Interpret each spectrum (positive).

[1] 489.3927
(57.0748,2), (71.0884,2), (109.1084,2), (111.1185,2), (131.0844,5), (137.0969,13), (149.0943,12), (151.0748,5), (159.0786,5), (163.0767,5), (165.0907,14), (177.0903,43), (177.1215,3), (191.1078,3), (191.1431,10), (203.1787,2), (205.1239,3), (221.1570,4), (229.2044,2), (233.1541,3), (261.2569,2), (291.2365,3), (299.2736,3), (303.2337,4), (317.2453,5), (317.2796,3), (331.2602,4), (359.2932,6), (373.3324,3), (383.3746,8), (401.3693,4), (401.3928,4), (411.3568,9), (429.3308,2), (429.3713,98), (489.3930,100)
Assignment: Ion formula C31H53O4+; adduct and structure open. (p = 0.98). Elutes at 5.7 min.
Peaks: 489.3930 = C31H53O4+ (precursor) | 429.3713 = C29H49O2+ | 359.2932 = C24H39O2+ | 303.2337 = C20H31O2+ | 191.1431 = C13H19O+ | 177.0903 = C11H13O2+ | 165.0907 = C10H13O2+ | 151.0748 = C9H11O2+ | 137.0969 = C9H13O+

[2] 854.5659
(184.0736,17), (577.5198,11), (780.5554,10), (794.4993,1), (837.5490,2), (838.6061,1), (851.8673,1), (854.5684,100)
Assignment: Level 3: PC 42:10 | C50H80NO8P | [M+H]+. Sum composition; the individual chains are not resolved. Elutes at 5.7 min.
Peaks: 854.5684 = C50H81NO8P+ (precursor) | 837.5490 = C50H78O8P+ | 577.5198 = C37H69O4+ | 184.0736 = C5H15NO4P+

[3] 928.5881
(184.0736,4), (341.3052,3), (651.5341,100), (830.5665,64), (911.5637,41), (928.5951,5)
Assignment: Ion formula C49H87NO13P+; adduct and structure open. Likely class: Glycerophospholipids. (p = 0.90). Elutes at 5.8 min.
Peaks: 928.5951 = C49H87NO13P+ (precursor) | 911.5637 = C49H84O13P+

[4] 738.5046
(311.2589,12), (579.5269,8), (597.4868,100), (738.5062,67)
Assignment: Level 3: PE 36:5 | C41H72NO8P | [M+H]+. Elutes at 5.8 min.
Peaks: 738.5062 = C41H73NO8P+ (precursor) | 311.2589 = C19H35O3+

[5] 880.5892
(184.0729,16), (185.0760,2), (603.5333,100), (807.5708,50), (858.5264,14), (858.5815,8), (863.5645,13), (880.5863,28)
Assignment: Ion formula C45H87NO13P+; adduct and structure open. (p = 1.00). Elutes at 5.8 min.
Peaks: 880.5863 = C45H87NO13P+ (precursor) | 863.5645 = C45H84O13P+ | 603.5333 = C39H71O4+ | 184.0729 = C5H15NO4P+

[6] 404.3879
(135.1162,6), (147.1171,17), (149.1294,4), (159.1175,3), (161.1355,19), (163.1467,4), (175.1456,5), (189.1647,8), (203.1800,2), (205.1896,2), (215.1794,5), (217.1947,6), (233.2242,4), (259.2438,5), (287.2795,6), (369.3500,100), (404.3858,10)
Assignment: Ion formula C27H50NO+; adduct and structure open. (p = 0.98). Elutes at 6.0 min.
Peaks: 404.3858 = C27H50NO+ (precursor) | 369.3500 = C27H45+ | 259.2438 = C19H31+ | 217.1947 = C16H25+ | 215.1794 = C16H23+ | 189.1647 = C14H21+ | 147.1171 = C11H15+ | 135.1162 = C10H15+

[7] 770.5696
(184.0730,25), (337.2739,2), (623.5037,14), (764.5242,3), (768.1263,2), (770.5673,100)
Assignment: Tentative composition C43H81NO8P+. (p = 0.82). Elutes at 6.0 min.
Peaks: 770.5673 = C43H81NO8P+ (precursor) | 337.2739 = C21H37O3+ | 184.0730 = C5H15NO4P+

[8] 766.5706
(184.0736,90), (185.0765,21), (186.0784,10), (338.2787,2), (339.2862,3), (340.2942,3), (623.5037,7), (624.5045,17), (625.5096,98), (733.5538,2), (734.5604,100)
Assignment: [M+H]+ of PC O-36:5, C44H80NO7P (rule-based lipid annotation). Sum composition; the individual chains are not resolved. Elutes at 6.1 min.
Peaks: 184.0736 = C5H15NO4P+

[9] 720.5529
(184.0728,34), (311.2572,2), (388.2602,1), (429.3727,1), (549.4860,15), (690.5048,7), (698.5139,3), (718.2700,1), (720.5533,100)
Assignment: Lipid: PC 31:0 (C39H78NO8P, [M+H]+). Elutes at 6.2 min.
Peaks: 720.5533 = C39H79NO8P+ (precursor) | 690.5048 = C37H73NO8P+ | 549.4860 = C35H65O4+ | 311.2572 = C19H35O3+ | 184.0728 = C5H15NO4P+

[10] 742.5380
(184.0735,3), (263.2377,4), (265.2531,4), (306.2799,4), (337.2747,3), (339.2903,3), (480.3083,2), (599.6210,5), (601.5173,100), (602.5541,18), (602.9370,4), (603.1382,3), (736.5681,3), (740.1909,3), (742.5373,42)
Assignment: Level 3: PE 36:3 | C41H76NO8P | [M+H]+. Elutes at 6.5 min.
Peaks: 742.5373 = C41H77NO8P+ (precursor) | 602.5541 = C39H72NO3+ | 601.5173 = C39H69O4+ | 306.2799 = C20H36NO+ | 265.2531 = C18H33O+

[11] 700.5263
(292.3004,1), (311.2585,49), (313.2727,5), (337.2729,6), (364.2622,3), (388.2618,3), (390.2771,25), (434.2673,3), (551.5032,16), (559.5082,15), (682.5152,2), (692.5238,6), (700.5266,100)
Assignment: Likely formula C39H74NO7P ([M+H]+, ion C39H75NO7P+). (p = 0.93). Elutes at 6.6 min.
Peaks: 700.5266 = C39H75NO7P+ (precursor) | 682.5152 = C39H73NO6P+ | 559.5082 = C37H67O3+ | 551.5032 = C35H67O4+ | 434.2673 = C21H41NO6P+ | 390.2771 = C20H41NO4P+ | 388.2618 = C20H39NO4P+ | 337.2729 = C21H37O3+ | 313.2727 = C19H37O3+ | 311.2585 = C19H35O3+

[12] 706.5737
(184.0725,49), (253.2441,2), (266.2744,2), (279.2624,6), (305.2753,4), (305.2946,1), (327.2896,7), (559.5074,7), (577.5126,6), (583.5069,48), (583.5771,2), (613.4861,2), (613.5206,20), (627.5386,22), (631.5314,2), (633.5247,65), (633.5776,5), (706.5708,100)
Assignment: ether phosphatidylcholine; PC O-31:0; C39H80NO7P; [M+H]+. Elutes at 6.7 min.
Peaks: 706.5708 = C39H81NO7P+ (precursor) | 633.5247 = C36H74O6P+ | 559.5074 = C37H67O3+ | 327.2896 = C20H39O3+ | 184.0725 = C5H15NO4P+

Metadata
Source: Rattus norvegicus
Preparation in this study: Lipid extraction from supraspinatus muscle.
Health: rotator cuff tear
Setting: left shoulder
Material: supraspinatus muscle
Time: 30 days after surgery
Project: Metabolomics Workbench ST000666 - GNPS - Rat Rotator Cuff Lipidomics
